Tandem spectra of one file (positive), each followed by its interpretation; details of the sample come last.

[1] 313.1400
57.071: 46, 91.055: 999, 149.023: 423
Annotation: [M+H]+ of C19H20O4: Benzyl butyl phthalate, CCCCOC(=O)c1ccccc1C(=O)OCc1ccccc1, or an isomer much like it. Class: Benzene and substituted derivatives. RT 697 s.
Possible structures for C19H20O4 [M+H]+ (probability): Benzyl butyl phthalate, CCCCOC(=O)c1ccccc1C(=O)OCc1ccccc1 47% | not listed 53%
Fragment ions: 57.071 = C4H9+ | 91.055 = C7H7+ | 149.023 = C8H5O3+

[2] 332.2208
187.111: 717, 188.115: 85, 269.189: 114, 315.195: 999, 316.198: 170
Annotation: Ion formula C20H30NO3+; adduct and structure open. RT 584 s.
Fragment ions: 187.111 = C13H15O+ | 269.189 = C19H25O+ (loss of CH5NO2) | 315.195 = C20H27O3+ (loss of NH3)

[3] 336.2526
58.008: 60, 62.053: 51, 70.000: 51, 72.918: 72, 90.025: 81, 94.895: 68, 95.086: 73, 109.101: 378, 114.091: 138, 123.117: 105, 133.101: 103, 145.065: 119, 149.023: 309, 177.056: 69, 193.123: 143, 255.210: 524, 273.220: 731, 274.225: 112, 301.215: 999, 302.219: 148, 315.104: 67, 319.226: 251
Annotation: Ion formula C20H34NO3+; adduct and structure open. RT 596 s.
Fragment ions: 95.086 = C7H11+ | 109.101 = C8H13+ | 123.117 = C9H15+ | 133.101 = C10H13+ | 145.065 = C10H9O+ | 149.023 = C8H5O3+ | 193.123 = C12H17O2+ | 255.210 = C19H27+ (loss of CH7NO3) | 273.220 = C19H29O+ (loss of CH5NO2) | 301.215 = C20H29O2+ (loss of H2O + NH3) | 319.226 = C20H31O3+ (loss of NH3)

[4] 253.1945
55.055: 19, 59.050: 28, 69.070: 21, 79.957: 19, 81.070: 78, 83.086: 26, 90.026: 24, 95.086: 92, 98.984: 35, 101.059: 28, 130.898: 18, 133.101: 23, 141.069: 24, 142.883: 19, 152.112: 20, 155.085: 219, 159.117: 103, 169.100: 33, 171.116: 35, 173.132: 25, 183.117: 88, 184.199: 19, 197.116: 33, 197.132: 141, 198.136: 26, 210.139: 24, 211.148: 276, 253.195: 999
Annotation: Ion formula C19H25+; adduct and structure open. RT 582 s.
Fragment ions: 55.055 = C4H7+ | 69.070 = C5H9+ | 81.070 = C6H9+ | 83.086 = C6H11+ | 95.086 = C7H11+ | 133.101 = C10H13+ | 141.069 = C11H9+ | 155.085 = C12H11+ (loss of C7H14) | 159.117 = C12H15+ (loss of C7H10) | 169.100 = C13H13+ (loss of C6H12) | 173.132 = C13H17+ (loss of C6H8) | 183.117 = C14H15+ (loss of C5H10) | 197.132 = C15H17+ (loss of C4H8) | 211.148 = C16H19+ (loss of C3H6) | 253.195 = C19H25+ (precursor)

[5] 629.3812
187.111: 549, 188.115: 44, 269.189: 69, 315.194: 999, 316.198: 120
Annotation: Ion formula C40H53O6+; adduct and structure open. Class: Prenol lipids. RT 574 s.
Fragment ions: 187.111 = C13H15O+ | 269.189 = C19H25O+ | 315.194 = C20H27O3+

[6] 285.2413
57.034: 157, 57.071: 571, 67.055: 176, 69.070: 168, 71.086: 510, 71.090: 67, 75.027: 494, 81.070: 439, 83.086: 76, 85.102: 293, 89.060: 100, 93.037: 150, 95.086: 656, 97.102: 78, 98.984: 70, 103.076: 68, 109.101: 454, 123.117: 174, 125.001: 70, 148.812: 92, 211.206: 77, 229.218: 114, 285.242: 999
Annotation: Ion formula C17H33O3+; adduct and structure open. RT 620 s.
Fragment ions: 57.034 = C3H5O+ | 57.071 = C4H9+ | 67.055 = C5H7+ | 69.070 = C5H9+ | 71.086 = C5H11+ | 81.070 = C6H9+ | 83.086 = C6H11+ | 85.102 = C6H13+ | 95.086 = C7H11+ | 97.102 = C7H13+ | 103.076 = C5H11O2+ | 109.101 = C8H13+ | 123.117 = C9H15+ | 211.206 = C14H27O+ (loss of C3H6O2) | 285.242 = C17H33O3+ (precursor)

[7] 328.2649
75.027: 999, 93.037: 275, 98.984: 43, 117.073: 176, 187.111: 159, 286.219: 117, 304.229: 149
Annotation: Unassigned. RT 623 s.

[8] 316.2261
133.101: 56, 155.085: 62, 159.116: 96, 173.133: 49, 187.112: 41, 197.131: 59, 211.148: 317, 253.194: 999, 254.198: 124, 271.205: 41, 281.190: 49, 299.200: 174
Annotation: Ion formula C20H30NO2+; adduct and structure open. RT 557 s.
Fragment ions: 133.101 = C10H13+ | 155.085 = C12H11+ | 159.116 = C12H15+ | 173.133 = C13H17+ | 187.112 = C13H15O+ | 197.131 = C15H17+ | 211.148 = C16H19+ | 253.194 = C19H25+ (loss of CH5NO2) | 271.205 = C19H27O+ (loss of CH3NO) | 281.190 = C20H25O+ (loss of H2O + NH3) | 299.200 = C20H27O2+ (loss of NH3)

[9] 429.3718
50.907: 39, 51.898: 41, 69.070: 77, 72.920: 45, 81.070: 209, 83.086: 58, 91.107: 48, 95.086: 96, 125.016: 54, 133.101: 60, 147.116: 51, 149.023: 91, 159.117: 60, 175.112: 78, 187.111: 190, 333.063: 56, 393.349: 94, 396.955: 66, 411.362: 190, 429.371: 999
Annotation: Ion formula C29H49O2+; adduct and structure open. RT 638 s.
Fragment ions: 69.070 = C5H9+ | 81.070 = C6H9+ | 83.086 = C6H11+ | 95.086 = C7H11+ | 133.101 = C10H13+ | 147.116 = C11H15+ | 159.117 = C12H15+ | 175.112 = C12H15O+ | 187.111 = C13H15O+ | 393.349 = C29H45+ (loss of 2 H2O) | 411.362 = C29H47O+ (loss of H2O) | 429.371 = C29H49O2+ (precursor)

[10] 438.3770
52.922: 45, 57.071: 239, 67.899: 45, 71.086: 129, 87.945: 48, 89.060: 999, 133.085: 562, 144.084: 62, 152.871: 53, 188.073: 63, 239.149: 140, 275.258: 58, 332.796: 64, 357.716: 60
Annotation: Ion C23H52NO6+, likely [M+NH4]+ of C23H48O6; structure open. Class: Organooxygen compounds. RT 625 s.
Possible structures for C23H48O6 [M+NH4]+ (probability): 2-[2-[2-[2-(2-tridecoxyethoxy)ethoxy]ethoxy]ethoxy]ethanol, CCCCCCCCCCCCCOCCOCCOCCOCCOCCO 30% | not listed 70%
Fragment ions: 57.071 = C4H9+ | 71.086 = C5H11+ | 239.149 = C10H23O6+ | 275.258 = C16H35O3+

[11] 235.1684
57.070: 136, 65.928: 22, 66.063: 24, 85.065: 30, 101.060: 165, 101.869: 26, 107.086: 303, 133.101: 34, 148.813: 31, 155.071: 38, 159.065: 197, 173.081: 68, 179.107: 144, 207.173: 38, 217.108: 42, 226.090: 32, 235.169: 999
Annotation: Ion C15H23O2+, likely [M+H]+ of C15H22O2; structure open. RT 588 s.
Possible structures for C15H22O2 [M+H]+ (probability): 3,5-Ditert-butyl-4-hydroxybenzaldehyde, CC(C)(C)c1cc(C=O)cc(C(C)(C)C)c1O 30% | 3,5-Di-tert-butylsalicylaldehyde, CC(C)(C)c1cc(C=O)c(O)c(C(C)(C)C)c1 7% | not listed 63%
Fragment ions: 57.070 = C4H9+ | 85.065 = C5H9O+ | 101.060 = C5H9O2+ | 107.086 = C8H11+ | 133.101 = C10H13+ | 179.107 = C11H15O2+ (loss of C4H8) | 235.169 = C15H23O2+ (precursor)

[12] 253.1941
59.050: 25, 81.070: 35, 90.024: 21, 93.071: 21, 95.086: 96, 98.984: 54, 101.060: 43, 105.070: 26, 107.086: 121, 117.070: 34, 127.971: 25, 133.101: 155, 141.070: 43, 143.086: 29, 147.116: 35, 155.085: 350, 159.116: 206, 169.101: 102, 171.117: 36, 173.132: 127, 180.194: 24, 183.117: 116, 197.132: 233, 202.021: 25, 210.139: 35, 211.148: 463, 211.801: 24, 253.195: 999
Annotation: Ion formula C19H25+; adduct and structure open. RT 557 s.
Fragment ions: 81.070 = C6H9+ | 93.071 = C7H9+ | 95.086 = C7H11+ | 105.070 = C8H9+ | 107.086 = C8H11+ | 117.070 = C9H9+ | 133.101 = C10H13+ | 141.070 = C11H9+ | 143.086 = C11H11+ | 147.116 = C11H15+ | 155.085 = C12H11+ (loss of C7H14) | 159.116 = C12H15+ (loss of C7H10) | 169.101 = C13H13+ (loss of C6H12) | 171.117 = C13H15+ (loss of C6H10) | 173.132 = C13H17+ (loss of C6H8) | 183.117 = C14H15+ (loss of C5H10) | 197.132 = C15H17+ (loss of C4H8) | 211.148 = C16H19+ (loss of C3H6) | 253.195 = C19H25+ (precursor)

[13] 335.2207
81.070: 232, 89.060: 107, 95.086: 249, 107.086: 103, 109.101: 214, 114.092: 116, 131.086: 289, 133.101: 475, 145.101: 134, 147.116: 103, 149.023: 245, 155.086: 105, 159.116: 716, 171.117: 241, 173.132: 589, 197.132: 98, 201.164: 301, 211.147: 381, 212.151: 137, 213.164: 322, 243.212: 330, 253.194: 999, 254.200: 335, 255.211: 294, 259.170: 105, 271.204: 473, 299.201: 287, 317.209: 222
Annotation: Ion formula C20H31O4+; adduct and structure open. RT 570 s.
Fragment ions: 81.070 = C6H9+ | 95.086 = C7H11+ | 107.086 = C8H11+ | 109.101 = C8H13+ | 131.086 = C10H11+ | 133.101 = C10H13+ | 145.101 = C11H13+ | 147.116 = C11H15+ | 149.023 = C8H5O3+ | 155.086 = C12H11+ | 159.116 = C12H15+ | 171.117 = C13H15+ | 173.132 = C13H17+ | 201.164 = C15H21+ | 213.164 = C16H21+ | 243.212 = C18H27+ (loss of C2H4O4) | 253.194 = C19H25+ (loss of CH6O4) | 255.211 = C19H27+ (loss of CH4O4) | 259.170 = C17H23O2+ (loss of C3H8O2) | 299.201 = C20H27O2+ (loss of 2 H2O) | 317.209 = C20H29O3+ (loss of H2O)

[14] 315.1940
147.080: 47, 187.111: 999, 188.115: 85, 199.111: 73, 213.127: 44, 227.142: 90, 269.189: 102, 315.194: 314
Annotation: Putatively 1,4a-dimethyl-9-oxo-7-propan-2-yl-3,4,10,10a-tetrahydro-2H-phenanthrene-1-carboxylic acid (C20H26O3, [M+H]+): CC(C)c1ccc2c(c1)C(=O)CC1C(C)(C(=O)O)CCCC21C. RT 584 s.
Fragment ions: 147.080 = C10H11O+ | 187.111 = C13H15O+ | 199.111 = C14H15O+ | 213.127 = C15H17O+ | 227.142 = C16H19O+ (loss of C4H8O2) | 269.189 = C19H25O+ (loss of CH2O2) | 315.194 = C20H27O3+ (precursor)

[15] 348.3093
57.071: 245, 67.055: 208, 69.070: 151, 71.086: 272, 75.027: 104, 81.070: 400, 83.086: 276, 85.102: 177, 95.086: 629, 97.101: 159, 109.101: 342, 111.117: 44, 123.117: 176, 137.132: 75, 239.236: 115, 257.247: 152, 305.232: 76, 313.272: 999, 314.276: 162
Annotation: [M+NH4]+ of C19H38O4. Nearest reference: MG 16:0; the fit is partial. The spectrum gives chain length, not branching or attachment site. Belongs to monoacylglycerol. RT 674 s.
Fragment ions: 71.086 = C5H11+ | 81.070 = C6H9+ | 83.086 = C6H11+ | 85.102 = C6H13+ | 95.086 = C7H11+ | 97.101 = C7H13+ | 109.101 = C8H13+ | 111.117 = C8H15+ | 123.117 = C9H15+ | 137.132 = C10H17+ | 239.236 = C16H31O+ | 257.247 = C16H33O2+ (loss of C3H9NO2) | 313.272 = C19H37O3+ (loss of H2O + NH3)

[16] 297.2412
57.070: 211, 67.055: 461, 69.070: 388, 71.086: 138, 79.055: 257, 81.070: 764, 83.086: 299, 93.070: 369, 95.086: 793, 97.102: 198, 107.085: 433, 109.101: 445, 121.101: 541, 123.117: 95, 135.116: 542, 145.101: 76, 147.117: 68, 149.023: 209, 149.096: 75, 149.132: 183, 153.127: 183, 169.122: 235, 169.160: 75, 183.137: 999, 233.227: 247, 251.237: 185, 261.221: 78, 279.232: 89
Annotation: Ion formula C18H33O3+; adduct and structure open. RT 618 s.
Fragment ions: 57.070 = C4H9+ | 67.055 = C5H7+ | 69.070 = C5H9+ | 71.086 = C5H11+ | 79.055 = C6H7+ | 81.070 = C6H9+ | 83.086 = C6H11+ | 93.070 = C7H9+ | 95.086 = C7H11+ | 97.102 = C7H13+ | 107.085 = C8H11+ | 109.101 = C8H13+ | 121.101 = C9H13+ | 123.117 = C9H15+ | 135.116 = C10H15+ | 145.101 = C11H13+ | 147.117 = C11H15+ | 149.096 = C10H13O+ | 149.132 = C11H17+ | 153.127 = C10H17O+ | 169.122 = C10H17O2+ | 183.137 = C11H19O2+ | 233.227 = C17H29+ (loss of CH2O2 + H2O) | 251.237 = C17H31O+ (loss of CH2O2) | 261.221 = C18H29O+ (loss of 2 H2O) | 279.232 = C18H31O2+ (loss of H2O)

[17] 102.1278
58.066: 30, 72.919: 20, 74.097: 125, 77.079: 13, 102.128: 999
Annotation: Ion C6H16N+, likely [M+H]+ of C6H15N; structure open. RT 696 s.
Possible structures for C6H15N [M+H]+ (probability): Triethylamine, CCN(CC)CC 41% | hexylamine, CCCCCCN 19% | not listed 40%
Fragment ions: 58.066 = C3H8N+ (loss of C3H8) | 74.097 = C4H12N+ (loss of C2H4) | 102.128 = C6H16N+ (precursor)

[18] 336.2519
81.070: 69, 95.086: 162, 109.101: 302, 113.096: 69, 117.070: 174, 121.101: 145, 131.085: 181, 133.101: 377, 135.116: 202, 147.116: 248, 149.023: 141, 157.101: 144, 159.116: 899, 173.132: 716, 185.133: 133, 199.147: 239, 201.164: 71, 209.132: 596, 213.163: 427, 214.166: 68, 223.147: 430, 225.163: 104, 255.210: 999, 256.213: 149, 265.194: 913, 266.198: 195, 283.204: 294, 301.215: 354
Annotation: Ion formula C20H34NO3+; adduct and structure open. Another ion of the same compound would help confirm this. RT 574 s.
Fragment ions: 81.070 = C6H9+ | 95.086 = C7H11+ | 109.101 = C8H13+ | 113.096 = C7H13O+ | 117.070 = C9H9+ | 121.101 = C9H13+ | 131.085 = C10H11+ | 133.101 = C10H13+ | 135.116 = C10H15+ | 147.116 = C11H15+ | 149.023 = C8H5O3+ | 157.101 = C12H13+ | 159.116 = C12H15+ | 173.132 = C13H17+ | 201.164 = C15H21+ | 223.147 = C17H19+ | 225.163 = C17H21+ | 255.210 = C19H27+ (loss of CH7NO3) | 265.194 = C20H25+ (loss of H9NO3) | 283.204 = C20H27O+ (loss of 2 H2O + NH3) | 301.215 = C20H29O2+ (loss of H2O + NH3)

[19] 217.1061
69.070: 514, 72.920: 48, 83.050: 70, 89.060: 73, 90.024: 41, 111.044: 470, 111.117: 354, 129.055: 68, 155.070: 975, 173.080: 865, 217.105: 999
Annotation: No annotation. RT 620 s.

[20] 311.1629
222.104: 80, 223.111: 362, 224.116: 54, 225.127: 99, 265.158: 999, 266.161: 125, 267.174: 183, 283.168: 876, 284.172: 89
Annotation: Ion formula C20H23O3+; adduct and structure open. RT 579 s.
Fragment ions: 223.111 = C16H15O+ (loss of C4H8O2) | 225.127 = C16H17O+ (loss of C4H6O2) | 265.158 = C19H21O+ (loss of CH2O2) | 267.174 = C19H23O+ (loss of CO2) | 283.168 = C19H23O2+ (loss of CO)

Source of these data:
Listed for the study as a whole: Bacteria, Fungi
Acquired on: Q Exactive Plus
Material: building material coupon swab
Setting: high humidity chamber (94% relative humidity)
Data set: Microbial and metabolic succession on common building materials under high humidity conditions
Keywords: metabolomics, built environment
Accession: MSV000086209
